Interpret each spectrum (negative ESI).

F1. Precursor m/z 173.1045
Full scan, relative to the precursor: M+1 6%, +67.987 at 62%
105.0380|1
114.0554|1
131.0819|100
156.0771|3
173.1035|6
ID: Arginine, NC(N)=NCCCC(N)C(=O)O; C6H14N4O2, [M-H]-. No standard was run. Estimated probability 0.92. Observed at 37 s. CE 35.
Possible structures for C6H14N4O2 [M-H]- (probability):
Arginine, NC(N)=NCCCC(N)C(=O)O: 92%
none of these: 8%
Assigned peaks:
m/z 173.1035 precursor
m/z 131.0819 C5H11N2O2- (CH2N2 lost)

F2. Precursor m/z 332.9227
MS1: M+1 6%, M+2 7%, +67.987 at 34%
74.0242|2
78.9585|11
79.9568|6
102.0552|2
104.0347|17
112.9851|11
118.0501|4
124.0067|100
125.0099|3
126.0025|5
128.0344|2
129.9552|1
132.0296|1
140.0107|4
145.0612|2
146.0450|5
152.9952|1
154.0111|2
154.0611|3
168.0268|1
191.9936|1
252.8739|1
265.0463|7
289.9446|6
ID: No confident match or formula. Observed at 40 s. CE 35.

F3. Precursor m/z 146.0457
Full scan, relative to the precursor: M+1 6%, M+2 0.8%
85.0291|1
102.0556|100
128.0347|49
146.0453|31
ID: glutamic acid, NC(CCC(=O)O)C(=O)O; C5H9NO4, [M-H]-. No standard was run. Estimated probability 0.96. Observed at 42 s. CE 35.
Possible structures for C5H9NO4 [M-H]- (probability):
glutamic acid, NC(CCC(=O)O)C(=O)O: 96%
none of these: 4%
Assigned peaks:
m/z 146.0453 precursor
m/z 128.0347 C5H6NO3- (H2O lost)
m/z 102.0556 C4H8NO2- (CO2 lost)

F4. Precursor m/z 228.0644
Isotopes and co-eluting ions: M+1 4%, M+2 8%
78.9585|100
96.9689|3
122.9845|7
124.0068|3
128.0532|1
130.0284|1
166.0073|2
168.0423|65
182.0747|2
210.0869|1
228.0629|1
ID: Composition C6H15NO6P-; not identified further. Estimated probability 1.00. Observed at 43 s. CE 35.
Assigned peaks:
m/z 228.0629 precursor
m/z 168.0423 C4H11NO4P- (C2H4O2 lost)
m/z 122.9845 C2H4O4P-
m/z 78.9585 O3P-

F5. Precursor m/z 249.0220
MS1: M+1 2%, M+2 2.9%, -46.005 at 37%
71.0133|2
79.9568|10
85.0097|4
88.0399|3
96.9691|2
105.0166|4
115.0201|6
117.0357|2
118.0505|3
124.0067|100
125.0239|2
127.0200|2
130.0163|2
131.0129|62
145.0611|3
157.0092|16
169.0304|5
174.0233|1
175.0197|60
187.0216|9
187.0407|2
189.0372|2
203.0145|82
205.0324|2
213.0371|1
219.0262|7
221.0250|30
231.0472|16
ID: Composition C4H13N2O6S2-; not identified further. Likely class: Organic sulfonic acids and derivatives. Another ion of the same compound would help confirm this. Estimated probability 0.98. Observed at 44 s. CE 35.
Assigned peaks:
m/z 203.0145 C3H11N2O4S2- (CH2O2 lost)
m/z 157.0092 C2H9N2O2S2- (C2H4O4 lost)
m/z 124.0067 C2H6NO3S-

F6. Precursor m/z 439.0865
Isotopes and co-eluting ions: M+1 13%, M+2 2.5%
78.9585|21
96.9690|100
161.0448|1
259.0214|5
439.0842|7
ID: C12H24O15P-; most likely C12H25O15P as [M-H]-. No structure assigned. Estimated probability 0.98. Observed at 49 s. CE 35.
Possible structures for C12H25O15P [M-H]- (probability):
O=P(O)(O)OC(O)C(O)C(O)C(O)C(O)COC1OC(CO)C(O)C(O)C1O (in silico): 7%
O=P(O)(O)OCC(O)C(O)C(O)C(O)C(O)OCC1OC(O)C(O)C(O)C1O (in silico): 3%
none of these: 90%
Assigned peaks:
m/z 439.0842 precursor
m/z 259.0214 C6H12O9P-
m/z 96.9690 H2O4P-
m/z 78.9585 O3P-

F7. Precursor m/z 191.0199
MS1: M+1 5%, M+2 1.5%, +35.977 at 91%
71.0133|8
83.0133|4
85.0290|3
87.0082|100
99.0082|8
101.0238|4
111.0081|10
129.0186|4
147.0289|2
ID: C6H7O7-; most likely C6H8O7 as [M-H]-. No structure assigned. Estimated probability 0.98. Observed at 50 s. CE 35.
Possible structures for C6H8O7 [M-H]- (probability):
O=C(O)C(=O)C(=O)C(O)C(O)CO: 38%
none of these: 62%
Assigned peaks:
m/z 111.0081 C5H3O3- (CH4O4 lost)
m/z 101.0238 C4H5O3- (C2H2O4 lost)
m/z 99.0082 C4H3O3- (C2H4O4 lost)
m/z 87.0082 C3H3O3-
m/z 71.0133 C3H3O2-

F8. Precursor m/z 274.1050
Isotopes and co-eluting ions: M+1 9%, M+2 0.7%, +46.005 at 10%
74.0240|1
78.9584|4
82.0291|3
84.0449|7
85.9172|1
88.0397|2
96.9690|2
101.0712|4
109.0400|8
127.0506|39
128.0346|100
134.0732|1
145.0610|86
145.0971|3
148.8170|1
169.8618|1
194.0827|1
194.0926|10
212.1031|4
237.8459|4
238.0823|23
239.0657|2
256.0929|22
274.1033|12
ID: Composition C10H16N3O6-; not identified further. Estimated probability 1.00. Observed at 51 s. CE 35.
Assigned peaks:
m/z 274.1033 precursor
m/z 256.0929 C10H14N3O5- (H2O lost)
m/z 238.0823 C10H12N3O4- (2 H2O lost)
m/z 212.1031 C9H14N3O3- (CH2O3 lost)
m/z 194.0926 C9H12N3O2- (CH4O4 lost)
m/z 145.0610 C5H9N2O3-
m/z 128.0346 C5H6NO3-
m/z 127.0506 C5H7N2O2-
m/z 109.0400 C5H5N2O-
m/z 84.0449 C4H6NO-

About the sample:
Organism: Homo sapiens
Instrument: Thermo Fusion Tribrid Orbitrap
Preparation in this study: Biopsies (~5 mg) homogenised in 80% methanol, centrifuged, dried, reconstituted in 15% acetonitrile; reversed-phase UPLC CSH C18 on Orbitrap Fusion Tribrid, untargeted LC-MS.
Treatment: before FMT-AID
Clinical group: ulcerative colitis
Material: colon biopsy
This injection: factor: Pre-FMT; chromatography: Reversed phase; ACQUITY UPLC CSH C18 (100 x 1 mm, 1.7 um)
Data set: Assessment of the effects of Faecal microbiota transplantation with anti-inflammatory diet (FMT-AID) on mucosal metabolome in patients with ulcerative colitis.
